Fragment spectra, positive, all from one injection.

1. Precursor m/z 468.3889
89.0600/4, 133.0867/5, 169.1962/1, 177.1130/4, 257.2461/3 "C16H33O2+", 283.1750/21 "C12H27O7+", 407.3401/1, 451.3629/54 "C24H51O7+ (NH3 lost)", 468.3887/100 "precursor"
Assignment: Ion C24H54NO7+, likely [M+NH4]+ of C24H50O7; structure open. Class: Organooxygen compounds. RT 1.8 min.
Structure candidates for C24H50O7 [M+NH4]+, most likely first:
  Hexaethylene glycol monododecyl ether, CCCCCCCCCCCCOCCOCCOCCOCCOCCOCCO (45%)
  CCCCCCCCCCC(C)OCCOCCOCCOCCOCCOCCO (in silico) (4%)
  CCCCCCCC(CCCC)OCCOCCOCCOCCOCCOCCO (3%)
  something else (48%)

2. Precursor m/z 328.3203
69.0706/3, 83.0870/2, 95.0858/4, 109.1004/6 "C8H13+", 111.1149/3, 123.1169/5 "C9H15+", 137.1306/2, 149.1344/3, 151.1487/7 "C11H19+", 165.1594/2, 191.1795/3, 205.1925/2, 275.2690/2, 293.2843/3, 310.3091/9 "C20H40NO+ (H2O lost)", 310.3435/5, 311.2940/100 "C20H39O2+ (NH3 lost)", 328.3221/19 "precursor"
Assignment: Ion formula C20H42NO2+; adduct and structure open. RT 1.8 min.

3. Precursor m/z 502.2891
120.9664/1, 164.0061/2, 339.2883/10, 361.2727/1 "C21H38NaO3+", 379.2920/1, 405.3563/3, 441.2345/7 "C21H39NaO6P+ (C2H7NO lost)", 443.2530/5, 459.2459/41 "C21H41NaO7P+ (C2H5N lost)", 500.6978/1, 502.2899/100 "precursor"
Assignment: [M+Na]+ of LPE 18:1, C23H46NO7P; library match, given at the level the spectrum supports. RT 1.8 min.

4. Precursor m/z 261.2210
77.0406/5, 91.0539/4, 98.9762/12, 107.0492/62 "C7H7O+", 121.0651/5 "C8H9O+", 135.0799/100 "C9H11O+", 149.0608/5, 149.1015/3, 159.0327/4, 163.1118/69 "C11H15O+ (C7H14 lost)", 173.0944/8, 177.1273/12 "C12H17O+ (C6H12 lost)", 191.1410/15, 200.0285/2, 201.0579/4, 205.1576/8 "C14H21O+ (C4H8 lost)", 243.1716/6, 261.2202/87 "precursor"
Assignment: Ion formula C18H29O+; adduct and structure open. RT 1.8 min.

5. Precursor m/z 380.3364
89.0600/5, 102.1277/54, 133.0855/6, 149.0201/4, 151.0937/2, 169.1919/3, 177.1047/3, 195.1222/23 "C8H19O5+", 205.0846/3, 251.0464/28, 257.2445/5, 301.2714/2, 319.1961/9, 320.1837/2, 320.2005/13, 320.2132/8, 363.3094/100 "C20H43O5+ (NH3 lost)", 380.3345/42 "precursor"
Assignment: Ion formula C20H46NO5+; adduct and structure open. RT 1.8 min.

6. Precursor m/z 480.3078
265.2517/2, 308.2910/8, 339.2891/98 "C21H39O3+", 419.2543/6 "C21H40O6P+ (C2H7NO lost)", 462.2964/32 "C23H45NO6P+ (H2O lost)", 480.3089/100 "precursor"
Assignment: LPE 18:1, C23H46NO7P, [M+H]+; lysophosphatidylethanolamine by its class-specific fragments. RT 1.9 min.

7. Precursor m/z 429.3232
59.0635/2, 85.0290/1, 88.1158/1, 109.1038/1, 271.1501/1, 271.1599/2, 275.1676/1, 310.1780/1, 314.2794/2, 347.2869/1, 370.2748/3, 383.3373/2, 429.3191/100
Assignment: Not annotated. RT 1.9 min.

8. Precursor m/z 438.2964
155.0114/1 "C3H8O5P+", 266.2841/29 "C18H36N+", 284.2951/14 "C18H38NO+", 319.1951/1, 364.2634/3, 395.2603/2, 420.2859/14 "C21H43NO5P+ (H2O lost)", 421.3492/3, 438.2985/100 "precursor"
Assignment: [M+H]+ of C21H44NO6P. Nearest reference: LPE O-16:1; the fit is partial. RT 1.9 min.

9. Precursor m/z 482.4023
89.0609/4, 104.1071/1, 133.0858/6, 177.1118/3, 223.0627/1, 225.0588/1, 239.1487/1, 281.0515/1, 283.0470/2, 283.1747/30 "C12H27O7+", 299.0800/1, 341.2809/2, 357.0702/1, 373.0997/1, 421.2082/1, 465.1273/2, 465.3779/22 "C25H53O7+ (NH3 lost)", 482.4036/100 "precursor"
Assignment: Ion C25H56NO7+, likely [M+NH4]+ of C25H52O7; structure open. Class: Organooxygen compounds. RT 2.1 min.
Structure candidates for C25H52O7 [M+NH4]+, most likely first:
  CCCCCCCCCCCCCOCCOCCOCCOCCOCCOCCO (22%)
  CCCCCCCCCCCC(C)OCCOCCOCCOCCOCCOCCO (in silico) (10%)
  something else (68%)

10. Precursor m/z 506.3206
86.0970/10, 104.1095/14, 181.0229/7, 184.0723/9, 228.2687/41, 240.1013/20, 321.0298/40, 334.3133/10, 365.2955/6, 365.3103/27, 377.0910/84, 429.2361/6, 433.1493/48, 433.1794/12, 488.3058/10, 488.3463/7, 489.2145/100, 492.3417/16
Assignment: No confident match or formula. RT 2.2 min.

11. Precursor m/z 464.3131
155.0111/1, 173.0202/1, 292.2997/41 "C20H38N+", 310.3101/27 "C20H40NO+", 390.2761/7 "C20H41NO4P+ (C3H6O2 lost)", 446.3024/25 "C23H45NO5P+ (H2O lost)", 464.3123/100 "precursor"
Assignment: Lipid LPE O-18:2 (C23H46NO6P, [M+H]+); chains and positions are not fixed. RT 2.2 min.

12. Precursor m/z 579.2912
301.1391/100 "C16H22NaO4+", 301.2105/17, 579.2949/21 "precursor"
Assignment: Ion formula C32H44NaO8+; adduct and structure open. RT 2.3 min.

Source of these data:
Sample origin: Mus musculus
Study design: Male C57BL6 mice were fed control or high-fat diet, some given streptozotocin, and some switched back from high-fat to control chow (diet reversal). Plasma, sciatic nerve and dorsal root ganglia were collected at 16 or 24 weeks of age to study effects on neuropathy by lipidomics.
Treatment: control diet
Strain: C57BL/6
Time: 16 weeks of age
Material: dorsal root ganglia
Data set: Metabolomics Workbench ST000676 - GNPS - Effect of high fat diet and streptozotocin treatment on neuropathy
